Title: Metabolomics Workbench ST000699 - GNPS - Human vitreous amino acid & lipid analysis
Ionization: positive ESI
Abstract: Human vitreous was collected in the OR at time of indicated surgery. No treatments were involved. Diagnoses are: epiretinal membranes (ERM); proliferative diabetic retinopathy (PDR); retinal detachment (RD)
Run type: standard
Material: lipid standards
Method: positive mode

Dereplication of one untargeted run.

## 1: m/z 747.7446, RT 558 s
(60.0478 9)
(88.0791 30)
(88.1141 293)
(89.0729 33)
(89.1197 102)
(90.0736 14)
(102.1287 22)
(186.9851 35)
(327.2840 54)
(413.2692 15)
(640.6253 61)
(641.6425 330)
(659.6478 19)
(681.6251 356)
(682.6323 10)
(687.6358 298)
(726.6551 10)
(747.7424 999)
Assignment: Not annotated.

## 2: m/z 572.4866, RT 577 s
(57.0717 23)
(95.0875 24)
(102.1263 51)
(127.1121 30)
(155.1429 87) C10H19O+
(182.1894 29)
(327.2565 64)
(355.2843 222) C21H39O4+
(383.3156 999) C23H43O4+ (loss of C10H23NO2)
(411.3465 283) C25H47O4+ (loss of C8H19NO2)
(414.2642 29)
(572.4874 630) C33H66NO6+ precursor
Assignment: Level 3: TG 30:0 | C33H62O6 | [M+NH4]+.

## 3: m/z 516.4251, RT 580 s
(57.0728 35)
(127.1126 82) C8H15O+
(155.1432 36)
(327.2535 616) C19H35O4+ (loss of C10H23NO2)
(355.2844 999) C21H39O4+ (loss of C8H19NO2)
(516.4250 529) C29H58NO6+ precursor
Assignment: The ion is C29H58NO6+.

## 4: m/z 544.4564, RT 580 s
(127.1117 44) C8H15O+
(155.1434 61) C10H19O+
(327.2543 91) C19H35O4+
(355.2842 999) C21H39O4+ (loss of C10H23NO2)
(383.3157 707) C23H43O4+ (loss of C8H19NO2)
(544.4552 613) C31H62NO6+ precursor
Assignment: C31H62NO6+; most likely C31H58O6 as [M+NH4]+. No structure assigned.

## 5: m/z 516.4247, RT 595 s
(57.0724 22)
(127.1116 69) C8H15O+
(155.1429 39)
(327.2530 581) C19H35O4+ (loss of C10H23NO2)
(355.2845 999) C21H39O4+ (loss of C8H19NO2)
(516.4268 465) C29H58NO6+ precursor
Assignment: The ion is C29H58NO6+.

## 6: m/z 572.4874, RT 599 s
(102.1265 32)
(127.1086 24)
(155.1433 51) C10H19O+
(182.1861 36)
(183.1768 26)
(327.2477 38)
(355.2818 278)
(383.3149 999) C23H43O4+ (loss of C10H23NO2)
(411.3464 368) C25H47O4+ (loss of C8H19NO2)
(413.2742 28)
(414.2709 47)
(572.4866 813) C33H66NO6+ precursor
Assignment: [M+NH4]+ of TG 30:0, C33H62O6 (rule-based lipid annotation).

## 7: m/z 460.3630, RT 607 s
(57.0719 39)
(71.0875 26)
(88.1135 28)
(109.1029 28)
(127.1104 114)
(155.1417 55)
(243.1619 33)
(271.1906 602) C15H27O4+ (loss of C10H23NO2)
(299.1863 79)
(299.2220 999) C17H31O4+ (loss of C8H19NO2)
(327.2533 486) C19H35O4+ (loss of C6H15NO2)
(355.2441 51)
(355.2841 369) C21H39O4+ (loss of C4H11NO2)
(355.9527 32)
(363.3122 33)
(383.3141 20)
(400.0157 23)
(460.3613 650) C25H50NO6+ precursor
Assignment: C25H50NO6+; most likely C25H46O6 as [M+NH4]+. No structure assigned.

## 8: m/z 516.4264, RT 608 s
(57.0730 29)
(127.1118 71) C8H15O+
(155.1425 38)
(327.2526 581) C19H35O4+ (loss of C10H23NO2)
(355.2836 999) C21H39O4+ (loss of C8H19NO2)
(516.4236 472) C29H58NO6+ precursor
Assignment: C29H58NO6+; most likely C29H54O6 as [M+NH4]+. No structure assigned. Likely class: Glycerolipids.

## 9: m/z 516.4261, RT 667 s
(57.0726 28)
(127.1114 77) C8H15O+
(155.1435 38)
(327.2529 582) C19H35O4+ (loss of C10H23NO2)
(355.2845 999) C21H39O4+ (loss of C8H19NO2)
(516.4251 436) C29H58NO6+ precursor
Assignment: The ion is C29H58NO6+.

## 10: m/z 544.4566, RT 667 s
(127.1107 34)
(155.1430 54) C10H19O+
(327.2533 79) C19H35O4+
(355.2846 999) C21H39O4+ (loss of C10H23NO2)
(383.3163 690) C23H43O4+ (loss of C8H19NO2)
(544.4568 623) C31H62NO6+ precursor
Assignment: C31H62NO6+; most likely C31H58O6 as [M+NH4]+. No structure assigned.

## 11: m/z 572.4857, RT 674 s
(102.1286 90) C6H16N+
(155.1441 59) C10H19O+
(327.2532 64) C19H35O4+
(355.2846 272) C21H39O4+
(383.3157 999) C23H43O4+ (loss of C10H23NO2)
(411.3485 345) C25H47O4+ (loss of C8H19NO2)
(414.2675 31)
(572.4882 740) C33H66NO6+ precursor
Assignment: triacylglycerol; TG 30:0; C33H62O6; [M+NH4]+.

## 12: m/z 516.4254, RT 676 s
(57.0721 32)
(127.1109 75) C8H15O+
(155.1427 39)
(327.2527 609) C19H35O4+ (loss of C10H23NO2)
(355.2841 999) C21H39O4+ (loss of C8H19NO2)
(516.4258 493) C29H58NO6+ precursor
Assignment: C29H58NO6+; most likely C29H54O6 as [M+NH4]+. No structure assigned. Likely class: Glycerolipids.
